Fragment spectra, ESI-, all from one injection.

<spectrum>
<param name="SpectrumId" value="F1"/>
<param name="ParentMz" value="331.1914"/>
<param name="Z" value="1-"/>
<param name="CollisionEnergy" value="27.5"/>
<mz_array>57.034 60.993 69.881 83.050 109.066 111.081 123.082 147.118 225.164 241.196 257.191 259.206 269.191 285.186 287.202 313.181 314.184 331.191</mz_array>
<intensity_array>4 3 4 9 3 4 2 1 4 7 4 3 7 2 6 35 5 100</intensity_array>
<assignment>"C3H5O-" "CHO3-" "" "C5H7O-" "C7H9O-" "C7H11O-" "C8H11O-" "C11H15-" "C17H21-" "C18H25- loss of C2H2O4" "C18H25O- loss of C2H2O3" "" "C19H25O- loss of CH2O3" "C19H25O2- loss of CH2O2" "C19H27O2- loss of CO2" "C20H25O3- loss of H2O" "" "precursor"</assignment>
</spectrum>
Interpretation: The ion is C20H27O4-. Estimated probability 1.00.

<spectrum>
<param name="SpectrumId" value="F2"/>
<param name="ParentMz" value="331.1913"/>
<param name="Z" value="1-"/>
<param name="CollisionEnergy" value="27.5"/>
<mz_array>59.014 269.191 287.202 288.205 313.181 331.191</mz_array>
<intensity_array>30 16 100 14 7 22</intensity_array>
<assignment>"C2H3O2-" "C19H25O- loss of CH2O3" "C19H27O2- loss of CO2" "" "C20H25O3- loss of H2O" "precursor"</assignment>
</spectrum>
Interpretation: The ion is C20H27O4-. Estimated probability 1.00.

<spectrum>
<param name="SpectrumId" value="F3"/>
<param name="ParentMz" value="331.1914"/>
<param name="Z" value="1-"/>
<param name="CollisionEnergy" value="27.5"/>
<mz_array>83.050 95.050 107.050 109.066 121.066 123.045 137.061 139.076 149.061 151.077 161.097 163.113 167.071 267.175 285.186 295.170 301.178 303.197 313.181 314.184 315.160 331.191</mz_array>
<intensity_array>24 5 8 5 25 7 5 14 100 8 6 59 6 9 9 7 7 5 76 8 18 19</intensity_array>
<assignment>"C5H7O-" "C6H7O-" "C7H7O-" "C7H9O-" "C8H9O-" "C7H7O2-" "C8H9O2-" "C8H11O2-" "C9H9O2-" "C9H11O2-" "C11H13O-" "C11H15O-" "C9H11O3-" "" "C19H25O2- loss of CH2O2" "C20H23O2- loss of 2 H2O" "" "C19H27O3- loss of CO" "C20H25O3- loss of H2O" "" "C19H23O4- loss of CH4" "precursor"</assignment>
</spectrum>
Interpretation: The ion is C20H27O4-. Estimated probability 1.00.

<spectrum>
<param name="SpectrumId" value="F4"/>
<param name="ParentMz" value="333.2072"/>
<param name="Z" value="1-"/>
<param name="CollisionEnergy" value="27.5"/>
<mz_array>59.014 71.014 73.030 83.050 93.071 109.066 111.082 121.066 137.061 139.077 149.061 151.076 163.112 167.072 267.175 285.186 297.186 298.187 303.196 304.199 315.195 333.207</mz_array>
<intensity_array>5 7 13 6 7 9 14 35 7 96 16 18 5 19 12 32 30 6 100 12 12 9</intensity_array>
<assignment>"C2H3O2-" "C3H3O2-" "C3H5O2-" "C5H7O-" "C7H9-" "C7H9O-" "C7H11O-" "C8H9O-" "C8H9O2-" "C8H11O2-" "C9H9O2-" "C9H11O2-" "" "C9H11O3-" "" "C19H25O2- loss of CH4O2" "C20H25O2- loss of 2 H2O" "" "C19H27O3- loss of CH2O" "" "" "precursor"</assignment>
</spectrum>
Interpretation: The ion is C20H29O4-. Estimated probability 1.00.

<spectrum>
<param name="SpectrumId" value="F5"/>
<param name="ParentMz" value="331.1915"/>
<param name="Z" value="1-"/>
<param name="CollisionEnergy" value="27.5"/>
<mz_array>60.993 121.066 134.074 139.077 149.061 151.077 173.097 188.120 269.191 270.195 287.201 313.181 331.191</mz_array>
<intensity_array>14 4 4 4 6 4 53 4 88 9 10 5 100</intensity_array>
<assignment>"CHO3-" "C8H9O-" "" "C8H11O2-" "C9H9O2-" "C9H11O2-" "C12H13O-" "" "C19H25O- loss of CH2O3" "" "C19H27O2- loss of CO2" "C20H25O3- loss of H2O" "precursor"</assignment>
</spectrum>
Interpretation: The ion is C20H27O4-. Estimated probability 1.00.

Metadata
Study organism: Biancaea decapetala
MS platform: Q Exactive
Project: Reference metabolome of Biancaea decapetala, several tissues, redundant spectra removed
